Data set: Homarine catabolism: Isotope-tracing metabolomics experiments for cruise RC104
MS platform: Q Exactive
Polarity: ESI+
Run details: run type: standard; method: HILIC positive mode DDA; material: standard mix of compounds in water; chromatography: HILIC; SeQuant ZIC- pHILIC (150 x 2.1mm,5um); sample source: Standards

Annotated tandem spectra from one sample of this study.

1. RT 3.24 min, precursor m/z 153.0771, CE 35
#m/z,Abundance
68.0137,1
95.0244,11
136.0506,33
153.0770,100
The ion is C6H9N4O+. (p = 0.99).
Chance of each structure for C6H8N4O [M+H]+: 4-amino-2-methylpyrimidine-5-carboxamide, Cc1ncc(C(N)=O)c(N)n1: 0.38; 2-methyl-6-oxo-1H-pyrimidine-5-carboximidamide, Cc1ncc(C(=N)N)c(=O)[nH]1: 0.03; other: 0.59
Peak assignments: m/z 153.0770 C6H9N4O+ precursor; m/z 136.0506 C6H6N3O+; m/z 95.0244 C4H3N2O+

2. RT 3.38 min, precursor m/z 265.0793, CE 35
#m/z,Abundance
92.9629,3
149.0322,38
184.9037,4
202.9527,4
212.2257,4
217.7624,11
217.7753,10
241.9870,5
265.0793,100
Unassigned.

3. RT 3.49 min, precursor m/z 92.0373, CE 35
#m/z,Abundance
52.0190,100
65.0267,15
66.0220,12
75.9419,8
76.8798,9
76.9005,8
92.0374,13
Not annotated.

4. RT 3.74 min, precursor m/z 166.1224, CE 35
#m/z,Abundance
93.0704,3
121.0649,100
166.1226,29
The ion is C10H16NO+. (p = 1.00).
Peak assignments: m/z 166.1226 C10H16NO+ precursor; m/z 121.0649 C8H9O+

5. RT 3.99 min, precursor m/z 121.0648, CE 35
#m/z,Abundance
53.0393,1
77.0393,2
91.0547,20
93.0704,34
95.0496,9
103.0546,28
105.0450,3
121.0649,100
The ion is C8H9O+. (p = 1.00).
Peak assignments: m/z 121.0649 C8H9O+ precursor; m/z 103.0546 C8H7+; m/z 95.0496 C6H7O+; m/z 93.0704 C7H9+; m/z 91.0547 C7H7+; m/z 77.0393 C6H5+

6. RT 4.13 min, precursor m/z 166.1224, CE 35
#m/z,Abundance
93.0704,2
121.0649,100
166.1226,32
The ion is C10H16NO+. (p = 1.00).
Peak assignments: m/z 166.1226 C10H16NO+ precursor; m/z 121.0649 C8H9O+

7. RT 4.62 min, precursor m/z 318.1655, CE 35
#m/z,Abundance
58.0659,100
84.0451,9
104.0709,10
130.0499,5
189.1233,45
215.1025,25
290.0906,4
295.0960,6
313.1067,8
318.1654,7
Likely formula C13H23N3O6 ([M+H]+, ion C13H24N3O6+). Class: Carboxylic acids and derivatives. (p = 0.91).
Peak assignments: m/z 318.1654 C13H24N3O6+ precursor; m/z 215.1025 C9H15N2O4+; m/z 189.1233 C8H17N2O3+; m/z 130.0499 C5H8NO3+; m/z 104.0709 C4H10NO2+; m/z 84.0451 C4H6NO+; m/z 58.0659 C3H8N+

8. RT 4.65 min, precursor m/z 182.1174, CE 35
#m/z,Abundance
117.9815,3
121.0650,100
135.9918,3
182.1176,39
The ion is C10H16NO2+. (p = 1.00).
Peak assignments: m/z 182.1176 C10H16NO2+ precursor; m/z 121.0650 C8H9O+

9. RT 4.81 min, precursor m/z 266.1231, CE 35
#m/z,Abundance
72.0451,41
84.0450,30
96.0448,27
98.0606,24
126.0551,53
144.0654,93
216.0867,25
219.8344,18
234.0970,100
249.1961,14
Likely formula C10H19NO7 ([M+H]+, ion C10H20NO7+). (p = 0.99).
Chance of each structure for C10H19NO7 [M+H]+: COC1OC(CO)C(O)C(OC(C)C(=O)O)C1N (in silico): 0.17; other: 0.83
Peak assignments: m/z 234.0970 C9H16NO6+; m/z 216.0867 C9H14NO5+; m/z 144.0654 C6H10NO3+; m/z 126.0551 C6H8NO2+; m/z 98.0606 C5H8NO+; m/z 96.0448 C5H6NO+; m/z 84.0450 C4H6NO+; m/z 72.0451 C3H6NO+

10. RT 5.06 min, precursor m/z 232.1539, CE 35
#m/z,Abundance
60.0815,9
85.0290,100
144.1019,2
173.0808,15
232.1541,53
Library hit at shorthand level: CAR 4:0 | C11H22NO4 | [M]+.
Peak assignments: m/z 232.1541 C11H22NO4+ precursor; m/z 173.0808 C8H13O4+; m/z 144.1019 C7H14NO2+; m/z 85.0290 C4H5O2+; m/z 60.0815 C3H10N+

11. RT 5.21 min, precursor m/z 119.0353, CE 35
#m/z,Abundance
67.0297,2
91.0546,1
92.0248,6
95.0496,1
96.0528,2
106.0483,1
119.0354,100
The ion is C5H3N4+. This ion alone may not settle the call. (p = 0.95).
Peak assignments: m/z 119.0354 C5H3N4+ precursor; m/z 92.0248 C4H2N3+

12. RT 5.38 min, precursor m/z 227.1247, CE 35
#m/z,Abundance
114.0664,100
The ion is C8H15N6O2+. (p = 0.99).
Peak assignments: m/z 114.0664 C4H8N3O+

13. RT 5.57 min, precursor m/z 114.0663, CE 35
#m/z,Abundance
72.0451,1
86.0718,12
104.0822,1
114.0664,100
The ion is C4H8N3O+. Possibly formed in the source. (p = 1.00).
Peak assignments: m/z 114.0664 C4H8N3O+ precursor; m/z 86.0718 C3H8N3+; m/z 72.0451 C3H6NO+

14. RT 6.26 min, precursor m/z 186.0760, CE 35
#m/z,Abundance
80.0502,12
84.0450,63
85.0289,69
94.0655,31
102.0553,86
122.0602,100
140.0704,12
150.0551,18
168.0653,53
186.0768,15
The ion is C8H12NO4+. (p = 1.00).
Peak assignments: m/z 186.0768 C8H12NO4+ precursor; m/z 168.0653 C8H10NO3+; m/z 150.0551 C8H8NO2+; m/z 140.0704 C7H10NO2+; m/z 122.0602 C7H8NO+; m/z 102.0553 C4H8NO2+; m/z 94.0655 C6H8N+; m/z 85.0289 C4H5O2+; m/z 84.0450 C4H6NO+; m/z 80.0502 C5H6N+

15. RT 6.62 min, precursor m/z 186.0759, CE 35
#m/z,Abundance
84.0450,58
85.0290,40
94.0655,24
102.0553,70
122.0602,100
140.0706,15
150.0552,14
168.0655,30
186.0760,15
The ion is C8H12NO4+. (p = 1.00).
Peak assignments: m/z 186.0760 C8H12NO4+ precursor; m/z 168.0655 C8H10NO3+; m/z 150.0552 C8H8NO2+; m/z 140.0706 C7H10NO2+; m/z 122.0602 C7H8NO+; m/z 102.0553 C4H8NO2+; m/z 94.0655 C6H8N+; m/z 85.0290 C4H5O2+; m/z 84.0450 C4H6NO+

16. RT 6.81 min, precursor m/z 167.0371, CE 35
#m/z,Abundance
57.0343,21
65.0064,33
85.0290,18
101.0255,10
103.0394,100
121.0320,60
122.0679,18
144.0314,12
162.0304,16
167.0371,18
The ion is C5H11O4S+. This ion alone may not settle the call. (p = 0.93).
Peak assignments: m/z 167.0371 C5H11O4S+ precursor; m/z 121.0320 C4H9O2S+; m/z 103.0394 C4H7O3+; m/z 85.0290 C4H5O2+; m/z 65.0064 CH5OS+; m/z 57.0343 C3H5O+

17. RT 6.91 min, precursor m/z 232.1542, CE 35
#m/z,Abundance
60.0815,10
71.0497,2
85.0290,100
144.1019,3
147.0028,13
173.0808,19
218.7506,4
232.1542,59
CAR 4:0, C11H22NO4, [M]+ (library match).
Peak assignments: m/z 232.1542 C11H22NO4+ precursor; m/z 173.0808 C8H13O4+; m/z 144.1019 C7H14NO2+; m/z 85.0290 C4H5O2+; m/z 71.0497 C4H7O+; m/z 60.0815 C3H10N+

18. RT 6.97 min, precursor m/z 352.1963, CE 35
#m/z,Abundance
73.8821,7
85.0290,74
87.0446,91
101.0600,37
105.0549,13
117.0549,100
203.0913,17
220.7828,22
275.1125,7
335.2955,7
The ion is C15H30NO8+. (p = 0.96).
Peak assignments: m/z 275.1125 C12H19O7+; m/z 203.0913 C9H15O5+; m/z 117.0549 C5H9O3+; m/z 105.0549 C4H9O3+; m/z 101.0600 C5H9O2+; m/z 87.0446 C4H7O2+; m/z 85.0290 C4H5O2+

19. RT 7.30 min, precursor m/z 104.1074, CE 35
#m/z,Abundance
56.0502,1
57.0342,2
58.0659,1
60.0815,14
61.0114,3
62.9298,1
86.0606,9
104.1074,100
[M]+ of C5H14NO: Choline, C[N+](C)(C)CCO. (p = 0.91).
Chance of each structure for C5H14NO [M]+: Choline, C[N+](C)(C)CCO: 0.91; other: 0.09
Peak assignments: m/z 104.1074 C5H14NO+ precursor; m/z 60.0815 C3H10N+ protonated trimethylamine; m/z 58.0659 C3H8N+ dimethyliminium; m/z 57.0342 C3H5O+; m/z 56.0502 C3H6N+

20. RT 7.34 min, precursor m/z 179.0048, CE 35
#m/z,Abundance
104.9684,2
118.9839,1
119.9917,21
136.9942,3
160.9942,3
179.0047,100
C5H11AsO2, seen as [M+H]+. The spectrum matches Arsenobetaine, C[As+](C)(C)CC(=O)[O-] (MSI level 2).

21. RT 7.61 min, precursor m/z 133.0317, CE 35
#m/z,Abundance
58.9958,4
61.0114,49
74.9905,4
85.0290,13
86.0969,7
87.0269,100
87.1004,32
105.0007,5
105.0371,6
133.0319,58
Likely formula C5H8O2S ([M+H]+, ion C5H9O2S+). (p = 0.91).
Chance of each structure for C5H8O2S [M+H]+: 3-methylsulfanyloxolan-2-one, CSC1CCOC1=O: 0.30; other: 0.70
Peak assignments: m/z 133.0319 C5H9O2S+ precursor; m/z 105.0371 C4H9OS+; m/z 105.0007 C3H5O2S+; m/z 87.0269 C4H7S+; m/z 85.0290 C4H5O2+; m/z 74.9905 C2H3OS+; m/z 61.0114 C2H5S+; m/z 58.9958 C2H3S+

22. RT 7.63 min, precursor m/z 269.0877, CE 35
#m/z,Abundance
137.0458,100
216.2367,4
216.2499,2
The ion is C10H13N4O5+. (p = 1.00).
Chance of each structure for C10H12N4O5 [M+H]+: Inosine, O=c1nc[nH]c2c1ncn2C1OC(CO)C(O)C1O: 0.34; Allopurinol riboside, OCC1OC(n2ncc3c(O)ncnc32)C(O)C1O: 0.07; other: 0.59
Peak assignments: m/z 137.0458 C5H5N4O+

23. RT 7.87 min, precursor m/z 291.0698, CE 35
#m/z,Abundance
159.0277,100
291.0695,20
The ion is C10H12N4NaO5+. This ion alone may not settle the call. (p = 0.98).
Peak assignments: m/z 291.0695 C10H12N4NaO5+ precursor; m/z 159.0277 C5H4N4NaO+

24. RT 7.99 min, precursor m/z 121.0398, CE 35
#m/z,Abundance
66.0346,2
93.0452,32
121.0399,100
The ion is C6H5N2O+. (p = 1.00).
Chance of each structure for C6H4N2O [M+H]+: 2-formylpyrrole-1-carbonitrile, N#Cn1cccc1C=O: 0.04; pyrrolo[1,2-a]imidazol-5-one, O=C1C=Cc2nccn21: 0.04; 5-formyl-1H-pyrrole-2-carbonitrile, N#Cc1ccc(C=O)[nH]1: 0.04; other: 0.88
Peak assignments: m/z 121.0399 C6H5N2O+ precursor; m/z 93.0452 C5H5N2+; m/z 66.0346 C4H4N+

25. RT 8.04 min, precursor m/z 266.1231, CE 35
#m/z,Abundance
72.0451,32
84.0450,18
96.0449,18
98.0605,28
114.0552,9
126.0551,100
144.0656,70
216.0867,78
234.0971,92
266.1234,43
Likely formula C10H19NO7 ([M+H]+, ion C10H20NO7+). Class: Organooxygen compounds. (p = 1.00).
Chance of each structure for C10H19NO7 [M+H]+: COC1OC(CO)C(O)C(OC(C)C(=O)O)C1N (in silico): 0.17; other: 0.83
Peak assignments: m/z 266.1234 C10H20NO7+ precursor; m/z 234.0971 C9H16NO6+; m/z 216.0867 C9H14NO5+; m/z 144.0656 C6H10NO3+; m/z 126.0551 C6H8NO2+; m/z 114.0552 C5H8NO2+; m/z 98.0605 C5H8NO+; m/z 96.0449 C5H6NO+; m/z 84.0450 C4H6NO+; m/z 72.0451 C3H6NO+

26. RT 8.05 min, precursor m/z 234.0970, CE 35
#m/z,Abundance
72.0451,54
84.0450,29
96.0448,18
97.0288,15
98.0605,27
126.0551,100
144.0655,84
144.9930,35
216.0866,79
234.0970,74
The ion is C9H16NO6+. (p = 1.00) May be an in-source fragment of 25.
Peak assignments: m/z 234.0970 C9H16NO6+ precursor; m/z 216.0866 C9H14NO5+; m/z 144.0655 C6H10NO3+; m/z 126.0551 C6H8NO2+; m/z 98.0605 C5H8NO+; m/z 97.0288 C5H5O2+; m/z 96.0448 C5H6NO+; m/z 84.0450 C4H6NO+; m/z 72.0451 C3H6NO+

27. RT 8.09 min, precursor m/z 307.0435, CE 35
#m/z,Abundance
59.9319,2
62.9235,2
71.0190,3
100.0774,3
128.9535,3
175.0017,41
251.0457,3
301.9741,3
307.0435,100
The ion is C10H12KN4O5+. This ion alone may not settle the call. (p = 0.98).
Peak assignments: m/z 307.0435 C10H12KN4O5+ precursor; m/z 175.0017 C5H4KN4O+

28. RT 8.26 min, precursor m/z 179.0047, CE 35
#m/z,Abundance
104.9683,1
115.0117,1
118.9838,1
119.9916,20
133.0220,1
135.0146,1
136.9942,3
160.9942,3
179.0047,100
[M+H]+, C5H11AsO2, C[As+](C)(C)CC(=O)[O-], Arsenobetaine [level 2]

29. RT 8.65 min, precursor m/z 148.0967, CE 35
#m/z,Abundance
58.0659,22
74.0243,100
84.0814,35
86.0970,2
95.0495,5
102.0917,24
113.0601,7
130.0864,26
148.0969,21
Hydroxyisoleucine, C6H13NO3, [M+H]+, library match (level 2). SMILES CC(O)C(C)C(N)C(=O)O.
Peak assignments: m/z 148.0969 C6H14NO3+ precursor; m/z 130.0864 C6H12NO2+; m/z 113.0601 C6H9O2+; m/z 102.0917 C5H12NO+; m/z 95.0495 C6H7O+; m/z 86.0970 C5H12N+ leucine/isoleucine immonium; m/z 84.0814 C5H10N+; m/z 74.0243 C2H4NO2+; m/z 58.0659 C3H8N+

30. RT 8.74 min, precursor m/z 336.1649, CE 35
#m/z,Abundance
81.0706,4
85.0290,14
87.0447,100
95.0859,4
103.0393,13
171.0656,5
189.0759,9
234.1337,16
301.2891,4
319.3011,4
The ion is C14H26NO8+. (p = 0.91).
Peak assignments: m/z 234.1337 C10H20NO5+; m/z 189.0759 C8H13O5+; m/z 171.0656 C8H11O4+; m/z 103.0393 C4H7O3+; m/z 95.0859 C7H11+; m/z 87.0447 C4H7O2+; m/z 85.0290 C4H5O2+; m/z 81.0706 C6H9+

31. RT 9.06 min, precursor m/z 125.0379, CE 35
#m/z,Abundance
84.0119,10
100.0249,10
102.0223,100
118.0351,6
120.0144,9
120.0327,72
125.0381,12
No confident match or formula.

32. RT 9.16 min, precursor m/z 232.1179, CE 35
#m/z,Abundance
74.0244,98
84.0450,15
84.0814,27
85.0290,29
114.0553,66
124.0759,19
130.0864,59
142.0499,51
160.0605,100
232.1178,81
The ion is C10H18NO5+. (p = 1.00).
Peak assignments: m/z 232.1178 C10H18NO5+ precursor; m/z 160.0605 C6H10NO4+; m/z 142.0499 C6H8NO3+; m/z 130.0864 C6H12NO2+; m/z 124.0759 C7H10NO+; m/z 114.0553 C5H8NO2+; m/z 85.0290 C4H5O2+; m/z 84.0814 C5H10N+; m/z 84.0450 C4H6NO+; m/z 74.0244 C2H4NO2+

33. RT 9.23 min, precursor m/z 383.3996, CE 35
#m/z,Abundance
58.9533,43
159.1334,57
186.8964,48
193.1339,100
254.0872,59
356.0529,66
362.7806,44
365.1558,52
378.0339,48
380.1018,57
No confident match or formula.

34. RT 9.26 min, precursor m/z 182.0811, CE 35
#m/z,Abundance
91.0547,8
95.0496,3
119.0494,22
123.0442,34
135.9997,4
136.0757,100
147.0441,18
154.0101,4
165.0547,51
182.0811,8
[M+H]+ of C9H11NO3: Tyrosine, NC(Cc1ccc(O)cc1)C(=O)O. (p = 0.91).
Chance of each structure for C9H11NO3 [M+H]+: Tyrosine, NC(Cc1ccc(O)cc1)C(=O)O: 0.91; other: 0.09
Peak assignments: m/z 182.0811 C9H12NO3+ precursor; m/z 165.0547 C9H9O3+; m/z 147.0441 C9H7O2+; m/z 136.0757 C8H10NO+ tyrosine immonium; m/z 123.0442 C7H7O2+; m/z 119.0494 C8H7O+; m/z 91.0547 C7H7+ benzyl/tropylium

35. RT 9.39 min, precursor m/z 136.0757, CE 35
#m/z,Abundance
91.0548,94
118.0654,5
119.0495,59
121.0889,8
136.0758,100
The ion is C8H10NO+. (p = 1.00).
Peak assignments: m/z 136.0758 C8H10NO+ precursor; m/z 119.0495 C8H7O+; m/z 118.0654 C8H8N+; m/z 91.0548 C7H7+

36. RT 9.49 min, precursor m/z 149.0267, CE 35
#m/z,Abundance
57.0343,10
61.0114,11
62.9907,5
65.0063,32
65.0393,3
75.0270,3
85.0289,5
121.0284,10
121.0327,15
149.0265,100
The ion is C5H9O3S+. (p = 0.99).
Peak assignments: m/z 149.0265 C5H9O3S+ precursor; m/z 121.0327 C4H9O2S+; m/z 85.0289 C4H5O2+; m/z 75.0270 C3H7S+; m/z 65.0393 C5H5+; m/z 65.0063 CH5OS+; m/z 62.9907 CH3OS+; m/z 61.0114 C2H5S+; m/z 57.0343 C3H5O+

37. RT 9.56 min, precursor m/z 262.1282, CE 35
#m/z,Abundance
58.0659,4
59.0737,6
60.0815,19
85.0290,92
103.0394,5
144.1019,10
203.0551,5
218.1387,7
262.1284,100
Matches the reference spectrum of CAR 4:1;O2: C11H19NO6, ion [M+H]+. Belongs to acylcarnitine.
Peak assignments: m/z 262.1284 C11H20NO6+ precursor; m/z 203.0551 C8H11O6+; m/z 144.1019 C7H14NO2+; m/z 103.0394 C4H7O3+; m/z 85.0290 C4H5O2+; m/z 60.0815 C3H10N+

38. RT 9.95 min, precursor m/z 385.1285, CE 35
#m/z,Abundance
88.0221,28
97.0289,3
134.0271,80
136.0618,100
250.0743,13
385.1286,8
Level 2: S-adenosylhomocysteine | C14H20N6O5S | [M+H]+ | Nc1ncnc2c1ncn2C1OC(CSCCC(N)C(=O)O)C(O)C1O.
Peak assignments: m/z 385.1286 C14H21N6O5S+ precursor; m/z 250.0743 C9H16NO5S+; m/z 134.0271 C4H8NO2S+; m/z 97.0289 C5H5O2+; m/z 88.0221 C3H6NS+
